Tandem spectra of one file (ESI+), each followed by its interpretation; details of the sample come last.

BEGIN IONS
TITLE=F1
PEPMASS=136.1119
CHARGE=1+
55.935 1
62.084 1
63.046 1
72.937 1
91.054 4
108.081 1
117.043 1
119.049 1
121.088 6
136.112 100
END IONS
Composition C9H14N+; not identified further. Elutes at 1.3 min.
Assigned peaks: 136.112 precursor | 121.088 C8H11N+• | 108.081 C7H10N+ (loss of C2H4) | 91.054 C7H7+ (loss of C2H7N)

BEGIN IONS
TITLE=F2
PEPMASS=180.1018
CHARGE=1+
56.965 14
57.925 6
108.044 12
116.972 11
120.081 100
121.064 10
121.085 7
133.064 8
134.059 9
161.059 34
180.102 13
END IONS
C10H14NO2+; most likely C10H13NO2 as [M+H]+. No structure assigned. Elutes at 1.4 min.
Possible structures for C10H13NO2 [M+H]+ (probability): 24% Methyl l-phenylalaninate, COC(=O)C(N)Cc1ccccc1 | 3% methyl 2,3,4,5-tetrahydro-1H-indole-2-carboxylate, COC(=O)C1CC2=C(C=CCC2)N1 | 73% not listed
Assigned peaks: 180.102 precursor | 134.059 C8H8NO+ (loss of C2H6O) | 133.064 C9H9O+ (loss of CH5NO) | 121.064 C8H9O+ (loss of C2H5NO) | 120.081 C8H10N+ (loss of C2H4O2) | 108.044 C6H6NO+ (loss of C4H8O)

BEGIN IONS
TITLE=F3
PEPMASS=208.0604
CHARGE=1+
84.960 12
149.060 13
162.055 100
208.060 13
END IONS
C10H10NO4+; most likely C10H9NO4 as [M+H]+. No structure assigned. Elutes at 2.0 min.
Assigned peaks: 208.060 precursor | 162.055 C9H8NO2+ (loss of CH2O2) | 149.060 C9H9O2+ (loss of CHNO2)

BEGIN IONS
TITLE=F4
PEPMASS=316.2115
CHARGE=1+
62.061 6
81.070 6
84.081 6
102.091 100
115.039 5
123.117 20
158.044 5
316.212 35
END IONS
C16H30NO5+; most likely C16H29NO5 as [M+H]+. No structure assigned. Elutes at 2.1 min.
Possible structures for C16H29NO5 [M+H]+ (probability): 11% COC(=O)CCC(=O)OCCN1C(C)(C)CC(O)CC1(C)C | 3% CC1(C)CC(OC(=O)CCCC(=O)O)CC(C)(C)N1CCO (in silico) | 3% COC(=O)CCC(=O)OC1CC(C)(C)N(CCO)C(C)(C)C1 (in silico) | 83% not listed
Assigned peaks: 316.212 precursor | 158.044 C6H8NO4+ | 123.117 C9H15+ | 115.039 C5H7O3+ | 102.091 C5H12NO+ | 84.081 C5H10N+ | 81.070 C6H9+ | 62.061 C2H8NO+

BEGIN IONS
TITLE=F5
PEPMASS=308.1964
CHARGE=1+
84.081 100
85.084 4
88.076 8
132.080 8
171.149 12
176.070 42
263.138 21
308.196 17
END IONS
Composition C16H26N3O3+; not identified further. Elutes at 2.1 min.
Assigned peaks: 308.196 precursor | 263.138 C14H19N2O3+ (loss of C2H7N) | 176.070 C10H10NO2+ | 171.149 C9H19N2O+ | 132.080 C9H10N+ | 88.076 C4H10NO+ | 84.081 C5H10N+

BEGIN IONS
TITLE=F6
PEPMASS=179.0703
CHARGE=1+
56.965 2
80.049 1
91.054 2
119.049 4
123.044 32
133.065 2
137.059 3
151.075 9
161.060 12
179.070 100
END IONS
C10H11O3+; most likely C10H10O3 as [M+H]+. No structure assigned. Elutes at 2.2 min.
Possible structures for C10H10O3 [M+H]+ (probability): 18% 5,6-dihydroxy-2-methyl-2,3-dihydroinden-1-one, CC1Cc2cc(O)c(O)cc2C1=O | 4% 3-(3,4-dihydroxyphenyl)-2-methylprop-2-enal, CC(C=O)=Cc1ccc(O)c(O)c1 | 3% 6,7-dihydroxy-3,4-dihydro-2H-naphthalen-1-one, O=C1CCCc2cc(O)c(O)cc21 | 75% not listed
Assigned peaks: 179.070 precursor | 161.060 C10H9O2+ (loss of H2O) | 151.075 C9H11O2+ (loss of CO) | 137.059 C8H9O2+ (loss of C2H2O) | 133.065 C9H9O+ (loss of CH2O2) | 123.044 C7H7O2+ (loss of C3H4O) | 119.049 C8H7O+ (loss of C2H4O2) | 91.054 C7H7+ (loss of C3H4O3)

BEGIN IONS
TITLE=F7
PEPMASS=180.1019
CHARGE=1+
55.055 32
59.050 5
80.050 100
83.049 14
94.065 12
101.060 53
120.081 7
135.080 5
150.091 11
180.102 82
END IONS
Composition C10H14NO2+; not identified further. Elutes at 2.4 min.
Possible structures for C10H14NO2 [M]+ (probability): 29% carboxybutylpyridinium, O=C(O)CCCC[n+]1ccccc1 | 71% not listed
Assigned peaks: 180.102 precursor | 150.091 C9H12NO+ (loss of CH2O) | 135.080 C9H11O+ (loss of CH3NO) | 120.081 C8H10N+ (loss of C2H4O2) | 101.060 C5H9O2+ (loss of C5H5N) | 94.065 C6H8N+ (loss of C4H6O2) | 83.049 C5H7O+ (loss of C5H7NO) | 80.050 C5H6N+ | 59.050 C3H7O+ | 55.055 C4H7+

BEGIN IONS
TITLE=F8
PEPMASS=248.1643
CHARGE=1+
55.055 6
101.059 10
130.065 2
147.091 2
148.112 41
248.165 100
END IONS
Composition C15H22NO2+; not identified further. Elutes at 2.4 min.
Assigned peaks: 248.165 precursor | 148.112 C10H14N+ | 130.065 C9H8N+ | 101.059 C5H9O2+ | 55.055 C4H7+

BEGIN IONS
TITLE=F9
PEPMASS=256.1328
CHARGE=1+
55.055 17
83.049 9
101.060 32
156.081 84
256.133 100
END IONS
C16H18NO2+; most likely C16H18NO2 as [M]+. No structure assigned. Elutes at 2.5 min.
Possible structures for C16H18NO2 [M]+ (probability): 18% O=C(O)CCCC[n+]1ccc(-c2ccccc2)cc1 (in silico) | 3% O=C(O)CCCC[n+]1cccc(-c2ccccc2)c1 (in silico) | 79% not listed
Assigned peaks: 256.133 precursor | 156.081 C11H10N+ | 101.060 C5H9O2+ | 83.049 C5H7O+ | 55.055 C4H7+

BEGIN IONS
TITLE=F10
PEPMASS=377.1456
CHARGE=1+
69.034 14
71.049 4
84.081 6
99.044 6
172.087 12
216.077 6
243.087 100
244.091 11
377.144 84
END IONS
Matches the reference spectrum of Riboflavin. Formula C17H20N4O6, ion [M+H]+, structure Cc1cc2nc3c(=O)[nH]c(=O)nc-3n(CC(O)C(O)C(O)CO)c2cc1C. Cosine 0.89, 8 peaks. Elutes at 2.5 min.
Assigned peaks: 377.144 precursor | 216.077 C11H10N3O2+ | 172.087 C10H10N3+ | 99.044 C5H7O2+ | 71.049 C4H7O+ | 69.034 C4H5O+

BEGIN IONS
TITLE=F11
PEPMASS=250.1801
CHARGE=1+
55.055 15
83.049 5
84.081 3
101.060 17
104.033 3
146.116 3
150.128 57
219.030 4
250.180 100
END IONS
Composition C15H24NO2+; not identified further. Elutes at 2.5 min.
Assigned peaks: 250.180 precursor | 150.128 C10H16N+ | 101.060 C5H9O2+ | 84.081 C5H10N+ | 83.049 C5H7O+ | 55.055 C4H7+

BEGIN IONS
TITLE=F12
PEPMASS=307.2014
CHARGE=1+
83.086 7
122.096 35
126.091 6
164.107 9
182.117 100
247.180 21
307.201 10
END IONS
Best ion formula, uncertain: C17H27N2O3+. Elutes at 2.5 min.
Assigned peaks: 307.201 precursor | 247.180 C15H23N2O+ (loss of C2H4O2) | 182.117 C10H16NO2+ | 164.107 C10H14NO+ | 126.091 C7H12NO+ | 122.096 C8H12N+ | 83.086 C6H11+

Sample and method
Species: Rattus
Acquired on: Q Exactive
Preparation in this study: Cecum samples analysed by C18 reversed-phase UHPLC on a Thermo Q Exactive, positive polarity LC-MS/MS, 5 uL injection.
Material: cecum
Method: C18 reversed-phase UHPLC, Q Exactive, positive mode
Title: SEED - Rat Cecum
Repository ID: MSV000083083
